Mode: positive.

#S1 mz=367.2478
dominant [30-100%]: 293.2108 [C18H29O3+ (C3H6O2 lost)]
intermediate [5-30%]: 67.0544 [C5H7+] 69.0701 [C5H9+] 71.0856 [C5H11+] 81.0699 [C6H9+] 97.1011 [C7H13+] 99.0805 [C6H11O+] 107.0856 [C8H11+] 109.1013 [C8H13+] 125.0962 [C8H13O+] 167.1067 [C10H15O2+] 275.2005 [C18H27O2+ (C3H8O3 lost)] 294.2148 367.2477 [C21H35O5+ precursor]
What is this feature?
Ion formula C21H35O5+; adduct and structure open. Eluted at 381 s.

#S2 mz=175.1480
dominant [30-100%]: 175.1482 [C13H19+ precursor]
intermediate [5-30%]: 81.0699 [C6H9+ (C7H10 lost)] 93.0699 [C7H9+ (C6H10 lost)] 95.0856 [C7H11+ (C6H8 lost)] 105.0699 [C8H9+ (C5H10 lost)] 119.0856 [C9H11+ (C4H8 lost)] 133.1012 [C10H13+ (C3H6 lost)] 147.1168 [C11H15+ (C2H4 lost)]
minor [0-5%]: 67.0544 [C5H7+ (C8H12 lost)] 91.0542 [C7H7+ (C6H12 lost)] 107.0856 [C8H11+ (C5H8 lost)] 109.1012 [C8H13+ (C5H6 lost)] 131.0854 [C10H11+ (C3H8 lost)] 157.1010
Annotation?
Ion formula C13H19+; adduct and structure open. Eluted at 400 s.

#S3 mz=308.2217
dominant [30-100%]: 164.1071 [C10H14NO+ (C8H16O2 lost)] 192.1382 [C12H18NO+ (C6H12O2 lost)] 290.2113 [C18H28NO2+ (H2O lost)]
intermediate [5-30%]: 67.0544 [C5H7+] 71.0856 [C5H11+] 97.1012 [C7H13+] 99.0805 [C6H11O+] 107.0855 [C8H11+] 125.0961 [C8H13O+ (C10H17NO2 lost)] 135.0804 [C9H11O+ (C9H19NO2 lost)] 138.1276 [C9H16N+ (C9H14O3 lost)] 153.0909 [C9H13O2+ (C9H17NO lost)] 262.2163 [C17H28NO+ (CH2O2 lost)]
minor [0-5%]: 80.0495 [C5H6N+]
Best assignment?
Ion formula C18H30NO3+; adduct and structure open. Eluted at 406 s.

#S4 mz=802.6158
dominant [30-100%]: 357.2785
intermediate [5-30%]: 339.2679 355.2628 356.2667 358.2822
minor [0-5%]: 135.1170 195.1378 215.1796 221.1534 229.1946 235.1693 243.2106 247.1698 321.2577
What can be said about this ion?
Not annotated. Eluted at 399 s.

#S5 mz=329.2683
dominant [30-100%]: 57.0702 [C4H9+] 67.0544 [C5H7+] 69.0701 [C5H9+] 71.0857 [C5H11+] 81.0699 [C6H9+] 83.0855 [C6H11+] 95.0855 [C7H11+] 97.1012 [C7H13+] 107.0854 [C8H11+] 121.1012 [C9H13+] 135.1167 [C10H15+ (C9H22O4 lost)] 149.1323 [C11H17+ (C8H20O4 lost)] 219.2105 [C16H27+ (C3H10O4 lost)] 265.1100
Best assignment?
[M+H]+ of MG 16:1, C19H36O4. Eluted at 405 s.

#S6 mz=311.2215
dominant [30-100%]: 67.0545 [C5H7+] 81.0699 [C6H9+] 83.0855 [C6H11+] 93.0700 [C7H9+] 95.0856 [C7H11+] 107.0857 [C8H11+] 109.1012 [C8H13+] 133.1013 [C10H13+ (C8H18O4 lost)] 135.1168 [C10H15+ (C8H16O4 lost)] 149.0960 [C10H13O+ (C8H18O3 lost)] 275.2006 [C18H27O2+ (2 H2O lost)] 293.2109 [C18H29O3+ (H2O lost)]
intermediate [5-30%]: 151.1115 [C10H15O+ (C8H16O3 lost)] 163.1115 [C11H15O+ (C7H16O3 lost)]
Which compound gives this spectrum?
Ion formula C18H31O4+; adduct and structure open. Eluted at 410 s.

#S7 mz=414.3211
dominant [30-100%]: 60.0447 81.0699 [C6H9+] 179.1429 [C12H19O+] 277.2158 397.3093
intermediate [5-30%]: 71.0857 [C5H11+] 95.0856 [C7H11+] 99.0803 [C6H11O+] 107.0854 [C8H11+] 121.1011 [C9H13+] 135.1167 [C10H15+] 161.1320 [C12H17+] 351.2537 [C21H35O4+ (C2H9NO lost)] 396.4189
What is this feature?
Ion formula C23H44NO5+; adduct and structure open. Eluted at 407 s.

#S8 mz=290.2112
dominant [30-100%]: 164.1071 [C10H14NO+ (C8H14O lost)] 192.1382 [C12H18NO+ (C6H10O lost)] 290.2113 [C18H28NO2+ precursor]
intermediate [5-30%]: 67.0544 [C5H7+] 79.0543 [C6H7+] 93.0701 [C7H9+ (C11H19NO2 lost)] 97.1012 [C7H13+ (C11H15NO2 lost)] 107.0855 [C8H11+ (C10H17NO2 lost)] 109.1011 [C8H13+ (C10H15NO2 lost)] 125.0962 [C8H13O+ (C10H15NO lost)] 135.0804 [C9H11O+ (C9H17NO lost)] 138.1279 [C9H16N+ (C9H12O2 lost)] 153.0906 [C9H13O2+ (C9H15N lost)] 262.2170 [C17H28NO+ (CO lost)]
Annotation?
Ion formula C18H28NO2+; adduct and structure open. Eluted at 407 s.

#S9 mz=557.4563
dominant [30-100%]: 557.4564 [C36H61O4+ precursor]
intermediate [5-30%]: 67.0544 [C5H7+] 69.0700 [C5H9+] 81.0699 [C6H9+] 95.0855 [C7H11+] 97.1012 [C7H13+] 105.0699 [C8H9+] 109.1012 [C8H13+] 119.0855 [C9H11+] 123.1167 [C9H15+] 147.1168 [C11H15+] 161.1325 [C12H17+] 175.1481 [C13H19+] 187.1483 [C14H19+]
What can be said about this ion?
Ion formula C36H61O4+; adduct and structure open. Likely class: Fatty Acyls. Eluted at 421 s.

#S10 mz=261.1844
dominant [30-100%]: 133.1012 [C10H13+ (C7H12O2 lost)] 147.1169 [C11H15+ (C6H10O2 lost)] 201.1638 [C15H21+ (C2H4O2 lost)] 261.1848 [C17H25O2+ precursor]
intermediate [5-30%]: 81.0700 [C6H9+ (C11H16O2 lost)] 95.0855 [C7H11+ (C10H14O2 lost)] 101.0597 [C5H9O2+ (C12H16 lost)] 105.0699 [C8H9+ (C9H16O2 lost)] 107.0855 [C8H11+ (C9H14O2 lost)] 119.0856 [C9H11+ (C8H14O2 lost)] 121.1013 [C9H13+ (C8H12O2 lost)] 161.1326 [C12H17+ (C5H8O2 lost)] 225.1637 [C17H21+ (2 H2O lost)] 243.1744 [C17H23O+ (H2O lost)]
Best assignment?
Ion formula C17H25O2+; adduct and structure open. Eluted at 398 s.

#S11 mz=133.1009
dominant [30-100%]: 91.0543 [C7H7+ (C3H6 lost)] 105.0699 [C8H9+ (C2H4 lost)] 133.1012 [C10H13+ precursor]
intermediate [5-30%]: 86.0965 92.0576 131.0857
minor [0-5%]: 55.0546 65.0387 89.0020 93.0698 98.0071 106.0732 117.0702 [C9H9+ (CH4 lost)] 118.0775
What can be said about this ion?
The ion is best explained as C10H13+. May be an in-source fragment of S10. Eluted at 400 s.

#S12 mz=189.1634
dominant [30-100%]: 189.1638 [C14H21+ precursor]
intermediate [5-30%]: 81.0699 [C6H9+ (C8H12 lost)] 93.0700 [C7H9+ (C7H12 lost)] 95.0855 [C7H11+ (C7H10 lost)] 105.0699 [C8H9+ (C6H12 lost)] 107.0856 [C8H11+ (C6H10 lost)] 109.1012 [C8H13+ (C6H8 lost)] 119.0856 [C9H11+ (C5H10 lost)] 133.1012 [C10H13+ (C4H8 lost)] 147.1168 [C11H15+ (C3H6 lost)] 149.0234 161.1326 [C12H17+ (C2H4 lost)]
minor [0-5%]: 121.1011 [C9H13+ (C5H8 lost)] 171.1170
Which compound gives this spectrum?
Ion formula C14H21+; adduct and structure open. Eluted at 401 s.

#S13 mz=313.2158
dominant [30-100%]: 119.0857 [C9H11+ (C12H18O2 lost)] 171.1170 [C13H15+ (C8H14O2 lost)] 313.2169 [C21H29O2+ precursor]
intermediate [5-30%]: 81.0699 [C6H9+] 95.0857 [C7H11+] 109.1014 [C8H13+] 133.1013 [C10H13+ (C11H16O2 lost)] 145.1010 [C11H13+ (C10H16O2 lost)] 157.1012 [C12H13+ (C9H16O2 lost)] 159.1169 [C12H15+ (C9H14O2 lost)] 173.1322 [C13H17+ (C8H12O2 lost)] 185.1329 [C14H17+ (C7H12O2 lost)] 199.1478 [C15H19+ (C6H10O2 lost)] 295.2091
Annotation?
Best ion formula, uncertain: C21H29O2+. Eluted at 385 s.

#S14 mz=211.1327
dominant [30-100%]: 81.0336 [C5H5O+ (C7H14O2 lost)] 83.0856 [C6H11+ (C6H8O3 lost)] 95.0491 [C6H7O+ (C6H12O2 lost)] 128.9507 193.1223 [C12H17O2+ (H2O lost)]
intermediate [5-30%]: 81.0699 [C6H9+ (C6H10O3 lost)] 83.0492 [C5H7O+ (C7H12O2 lost)] 91.0542 [C7H7+ (C5H12O3 lost)] 119.0856 [C9H11+ (C3H8O3 lost)] 146.9613 147.1167 [C11H15+ (CH2O2 + H2O lost)] 157.1013 [C12H13+ (3 H2O lost)] 175.1118 [C12H15O+ (2 H2O lost)] 211.1326 [C12H19O3+ precursor]
Identity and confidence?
Ion formula C12H19O3+; adduct and structure open. Eluted at 404 s.

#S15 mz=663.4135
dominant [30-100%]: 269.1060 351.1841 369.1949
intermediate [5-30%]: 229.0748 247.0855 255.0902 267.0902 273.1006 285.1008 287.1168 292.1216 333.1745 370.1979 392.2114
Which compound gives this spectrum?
No annotation. Eluted at 385 s.

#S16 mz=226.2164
dominant [30-100%]: 57.0703 [C4H9+ (C10H19NO lost)] 69.0700 [C5H9+ (C9H19NO lost)] 83.0856 [C6H11+ (C8H17NO lost)] 95.0855 [C7H11+ (C7H17NO lost)] 97.1012 [C7H13+ (C7H15NO lost)] 100.0757 [C5H10NO+ (C9H18 lost)] 109.1013 [C8H13+ (C6H15NO lost)] 111.1169 [C8H15+ (C6H13NO lost)] 114.0914 [C6H12NO+ (C8H16 lost)] 121.1013 [C9H13+ (C5H15NO lost)] 135.1168 191.1794 [C14H23+ (H2O + NH3 lost)] 209.1900 [C14H25O+ (NH3 lost)] 226.2164 [C14H28NO+ precursor]
Which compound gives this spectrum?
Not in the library, but it fragments like FA 18:1 amide offset by -56.0626 = -C4H8. That gives C14H27NO ([M+H]+). Likely change: C4H8 fewer (shorter chain). Eluted at 420 s.

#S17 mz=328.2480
dominant [30-100%]: 57.0703 [C4H9+] 67.0544 [C5H7+] 69.0699 [C5H9+] 71.0856 [C5H11+] 81.0699 [C6H9+] 83.0855 [C6H11+] 95.0855 [C7H11+] 109.1012 [C8H13+] 123.1169 [C9H15+] 141.1273 [C9H17O+ (C9H17NO3 lost)]
intermediate [5-30%]: 96.0892 97.1011 [C7H13+] 137.1322 [C10H17+ (C8H17NO4 lost)] 263.8899
Identity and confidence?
Ion formula C18H34NO4+; adduct and structure open. Eluted at 413 s.

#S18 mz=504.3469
dominant [30-100%]: 120.0808 [C8H10N+] 166.0864 [C9H12NO2+]
intermediate [5-30%]: 107.0856 [C8H11+] 135.1167 [C10H15+] 161.1327 [C12H17+] 211.1480 [C16H19+] 215.1792 [C16H23+] 225.1636 [C17H21+] 229.1588 [C16H21O+] 229.1942 [C17H25+] 239.1790 [C18H23+] 248.1284 [C14H18NO3+] 321.2576 [C24H33+ (C9H13NO3 lost)] 339.2680 [C24H35O+ (C9H11NO2 lost)]
Best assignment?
Putatively Phe-DCA (C33H49NO5, [M+H-2H2O]+): CC(CCC(=O)NC(Cc1ccccc1)C(=O)O)C1CCC2C3CCC4CC(O)CCC4(C)C3CC(O)C12C The isomer Phenylalanine conjugated chenodeoxycholic acid (CC(CCC(=O)NC(Cc1ccccc1)C(=O)O)C1CCC2C3C(O)CC4CC(O)CCC4(C)C3CCC12C) fits about as well. Eluted at 410 s.

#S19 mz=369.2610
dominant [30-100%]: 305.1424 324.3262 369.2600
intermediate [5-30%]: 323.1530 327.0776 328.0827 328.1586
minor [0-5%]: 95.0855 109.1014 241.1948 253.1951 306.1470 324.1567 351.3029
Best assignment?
No confident match or formula. Eluted at 396 s.

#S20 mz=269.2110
dominant [30-100%]: 71.0856 [C5H11+ (C11H18O3 lost)] 99.0804 [C6H11O+ (C10H18O2 lost)] 135.1168 [C10H15+ (C6H14O3 lost)] 141.1275 [C9H17O+ (C7H12O2 lost)] 155.1068 [C9H15O2+ (C7H14O lost)]
intermediate [5-30%]: 81.0700 [C6H9+ (C10H20O3 lost)] 85.1011 [C6H13+ (C10H16O3 lost)] 95.0855 [C7H11+ (C9H18O3 lost)] 119.0855 [C9H11+ (C7H18O3 lost)] 137.0961 [C9H13O+ (C7H16O2 lost)] 153.1271 [C10H17O+ (C6H12O2 lost)] 223.2056 [C15H27O+ (CH2O2 lost)] 228.2319 251.2009 [C16H27O2+ (H2O lost)]
What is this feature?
Ion formula C16H29O3+; adduct and structure open. Eluted at 410 s.

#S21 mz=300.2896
dominant [30-100%]: 300.2897 [C18H38NO2+ precursor]
intermediate [5-30%]: 58.0655 [C3H8N+] 104.0706 [C4H10NO2+ (C14H28 lost)]
minor [0-5%]: 57.0703 [C4H9+] 71.0857 [C5H11+] 85.1012 [C6H13+] 258.2791 [C16H36NO+ (C2H2O lost)] 259.2826
What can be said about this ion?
Ion formula C18H38NO2+; adduct and structure open. Eluted at 382 s.

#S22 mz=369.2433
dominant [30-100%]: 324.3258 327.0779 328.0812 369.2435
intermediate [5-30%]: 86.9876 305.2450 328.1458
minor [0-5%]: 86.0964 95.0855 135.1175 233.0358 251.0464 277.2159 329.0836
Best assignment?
Unassigned. Eluted at 421 s.

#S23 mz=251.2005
dominant [30-100%]: 71.0856 [C5H11+ (C11H16O2 lost)] 99.0805 [C6H11O+ (C10H16O lost)] 135.1168 [C10H15+ (C6H12O2 lost)]
intermediate [5-30%]: 67.0544 [C5H7+ (C11H20O2 lost)] 81.0698 [C6H9+ (C10H18O2 lost)] 85.1011 [C6H13+ (C10H14O2 lost)] 93.0700 [C7H9+ (C9H18O2 lost)] 95.0855 [C7H11+ (C9H16O2 lost)] 107.0856 [C8H11+ (C8H16O2 lost)] 109.1013 [C8H13+ (C8H14O2 lost)] 117.0911 [C6H13O2+ (C10H14 lost)] 137.0962 [C9H13O+ (C7H14O lost)] 153.1274 [C10H17O+ (C6H10O lost)] 251.2004 [C16H27O2+ precursor]
Best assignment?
Ion formula C16H27O2+; adduct and structure open. Possibly an in-source product of S20. Eluted at 410 s.

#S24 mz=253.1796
dominant [30-100%]: 141.0546 [C7H9O3+ (C8H16 lost)] 197.1173 [C11H17O3+ (C4H8 lost)]
intermediate [5-30%]: 57.0702 [C4H9+ (C11H16O3 lost)] 179.1069 [C11H15O2+ (C4H10O lost)]
minor [0-5%]: 69.0338 81.0699 95.0489 95.0855 97.0286 99.0443 123.0443 [C7H7O2+ (C8H18O lost)] 137.0966 198.1201 253.1772 [C15H25O3+ precursor]
Which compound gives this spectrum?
Ion formula C15H25O3+; adduct and structure open. Eluted at 405 s.

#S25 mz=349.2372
dominant [30-100%]: 57.0339 93.0700 [C7H9+] 119.0856 [C9H11+] 133.1011 [C10H13+] 219.1743
intermediate [5-30%]: 67.0545 [C5H7+] 81.0699 [C6H9+] 91.0542 [C7H7+] 95.0855 [C7H11+] 105.0700 [C8H9+] 107.0855 [C8H11+] 121.1012 [C9H13+] 131.0858 [C10H11+] 145.1013 [C11H13+]
What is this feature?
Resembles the [M+H]+ spectrum of 5-[5-(acetyloxymethyl)-1,2,4a-trimethyl-7-oxo-3,4,8,8a-tetrahydro-2H-naphthalen-1-yl]-3-methylpentanoic acid (CC(=O)OCC1=CC(=O)CC2C1(C)CCC(C)C2(C)CCC(C)CC(=O)O, m/z 379.2479); the precursor differs by -CH2O. Likely C21H32O4, observed as [M+H]+. The formula is firmer than the structure. Eluted at 386 s.

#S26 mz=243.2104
dominant [30-100%]: 243.2108 [C18H27+ precursor]
intermediate [5-30%]: 81.0699 [C6H9+ (C12H18 lost)] 95.0856 [C7H11+ (C11H16 lost)] 107.0855 [C8H11+ (C10H16 lost)] 109.1012 [C8H13+ (C10H14 lost)] 121.1012 [C9H13+ (C9H14 lost)] 133.1012 [C10H13+ (C8H14 lost)] 135.1169 [C10H15+ (C8H12 lost)] 147.1169 [C11H15+ (C7H12 lost)] 149.1325 [C11H17+ (C7H10 lost)] 161.1326 [C12H17+ (C6H10 lost)] 173.1325 [C13H17+ (C5H10 lost)] 187.1481 [C14H19+ (C4H8 lost)] 225.1639
What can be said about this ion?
Ion formula C18H27+; adduct and structure open. Eluted at 398 s.

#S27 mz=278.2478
dominant [30-100%]: 67.0545 [C5H7+] 81.0700 [C6H9+ (C12H23NO lost)] 93.0699 [C7H9+ (C11H23NO lost)] 95.0856 [C7H11+ (C11H21NO lost)] 107.0855 [C8H11+ (C10H21NO lost)] 109.1013 [C8H13+ (C10H19NO lost)] 121.1013 [C9H13+ (C9H19NO lost)] 123.1170 [C9H15+ (C9H17NO lost)] 135.1168 [C10H15+ (C8H17NO lost)] 149.1322 [C11H17+ (C7H15NO lost)] 213.9229 261.2216 [C18H29O+ (NH3 lost)]
intermediate [5-30%]: 69.0699 [C5H9+] 79.0545 [C6H7+ (C12H25NO lost)]
Identity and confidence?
Ion formula C18H32NO+; adduct and structure open. Eluted at 392 s.

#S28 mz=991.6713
dominant [30-100%]: 104.1069 [C5H14NO+] 184.0733 [C5H15NO4P+]
intermediate [5-30%]: 86.0965 [C5H12N+] 478.3283 [C24H49NO6P+] 496.3395 [C24H51NO7P+]
minor [0-5%]: 105.1103 185.0767 258.1094 313.2724 419.2554 497.3420
What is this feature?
Ion formula C48H101N2O14P2+; adduct and structure open. Likely class: Glycerophospholipids. Eluted at 419 s.

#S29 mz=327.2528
dominant [30-100%]: 57.0702 [C4H9+] 81.0699 [C6H9+] 95.0855 [C7H11+] 109.1012 [C8H13+] 127.1118 [C8H15O+]
intermediate [5-30%]: 67.0544 [C5H7+] 69.0700 [C5H9+] 83.0856 [C6H11+] 97.1013 [C7H13+] 111.1169 [C8H15+] 123.1168 [C9H15+] 133.1015 135.1166 217.1953
What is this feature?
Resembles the [M+H-H2O]+ spectrum of MG 14:0 (m/z 285.2424); the precursor differs by +C2H2O. That gives C19H35O4+. The formula is firmer than the structure. Eluted at 408 s.

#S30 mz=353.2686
dominant [30-100%]: 67.0544 [C5H7+] 81.0699 [C6H9+] 93.0699 [C7H9+] 95.0855 [C7H11+] 107.0856 [C8H11+] 109.1013 [C8H13+] 121.1011 [C9H13+] 135.1168 [C10H15+] 149.1325 [C11H17+] 163.1482 [C12H19+ (C9H18O4 lost)] 173.1326 [C13H17+ (C8H20O4 lost)] 243.2107 [C18H27+ (C3H10O4 lost)] 261.2211 [C18H29O+ (C3H8O3 lost)]
intermediate [5-30%]: 131.0856 [C10H11+]
Best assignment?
[M+H]+ of MG 18:3, C21H36O4. Eluted at 392 s.

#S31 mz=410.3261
dominant [30-100%]: 357.2785 [C24H37O2+ (2 H2O + NH3 lost)]
intermediate [5-30%]: 81.0699 [C6H9+] 135.1167 [C10H15+] 149.1324 [C11H17+] 161.1325 [C12H17+] 175.1479 [C13H19+] 195.1379 [C12H19O2+] 215.1793 [C16H23+ (C8H21NO4 lost)] 221.1531 [C14H21O2+ (C10H23NO2 lost)] 243.2109 247.1688 321.2572 [C24H33+ (H11NO4 lost)] 339.2680 [C24H35O+ (H9NO3 lost)] 358.2824
Annotation?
[M+NH4]+ of C24H40O4: ChenoDeoxyCholic acid, CC(CCC(=O)O)C1CCC2C3C(O)CC4CC(O)CCC4(C)C3CCC12C, or an isomer much like it. Likely class: Steroids and steroid derivatives. Eluted at 400 s.
Chance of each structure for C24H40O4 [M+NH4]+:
Deoxycholic acid, CC(CCC(=O)O)C1CCC2C3CCC4CC(O)CCC4(C)C3CC(O)C12C (30%)
ChenoDeoxyCholic acid, CC(CCC(=O)O)C1CCC2C3C(O)CC4CC(O)CCC4(C)C3CCC12C (11%)
Hyodeoxycholic acid, CC(CCC(=O)O)C1CCC2C3CC(O)C4CC(O)CCC4(C)C3CCC12C (9%)
11beta,12beta-Dihydroxy-5beta-cholan-24-oic Acid, CC(CCC(=O)O)C1CCC2C3CCC4CCCCC4(C)C3C(O)C(O)C12C (5%)
CC(CCC(=O)O)C1CCC2C3CCC4CC(O)CCC4(C)C3C(O)CC12C (5%)
not listed (40%)

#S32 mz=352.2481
dominant [30-100%]: 140.1432 [C9H18N+] 292.2267 [C18H30NO2+ (C2H4O2 lost)] 293.2097 310.2373 [C18H32NO3+ (C2H2O lost)] 334.2374 [C20H32NO3+ (H2O lost)] 352.2486 [C20H34NO4+ precursor]
intermediate [5-30%]: 81.0700 [C6H9+] 97.1011 [C7H13+] 107.0855 [C8H11+] 125.0961 [C8H13O+] 154.1225 [C9H16NO+ (C11H18O3 lost)] 182.1539 [C11H20NO+ (C9H14O3 lost)] 223.1328 [C13H19O3+ (C7H15NO lost)] 275.2000 [C18H27O2+ (C2H7NO2 lost)]
Which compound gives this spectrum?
Ion formula C20H34NO4+; adduct and structure open. Eluted at 393 s.

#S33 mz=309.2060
dominant [30-100%]: 67.0545 [C5H7+] 107.0857 [C8H11+] 109.1012 [C8H13+] 165.0910 [C10H13O2+ (C8H16O2 lost)] 171.1020 [C9H15O3+ (C9H14O lost)] 245.1900 [C17H25O+ (CH2O2 + H2O lost)] 263.2006 [C17H27O2+ (CH2O2 lost)] 291.1948 [C18H27O3+ (H2O lost)]
intermediate [5-30%]: 93.0699 [C7H9+] 125.0962 [C8H13O+ (C10H16O3 lost)] 135.0806 [C9H11O+ (C9H18O3 lost)] 151.1116 [C10H15O+ (C8H14O3 lost)] 153.0914 [C9H13O2+ (C9H16O2 lost)] 179.1067 [C11H15O2+ (C7H14O2 lost)]
Which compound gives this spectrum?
Ion formula C18H29O4+; adduct and structure open. Another ion of the same compound would help confirm this. Eluted at 414 s.

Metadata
Study organism: Mammalia
Instrument: Q Exactive
Extract: 50% methanol
Material: in vitro digested food
Method: LC-MS/MS, Q Exactive, DDA
Data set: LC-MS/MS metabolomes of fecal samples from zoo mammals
Keywords: Feces
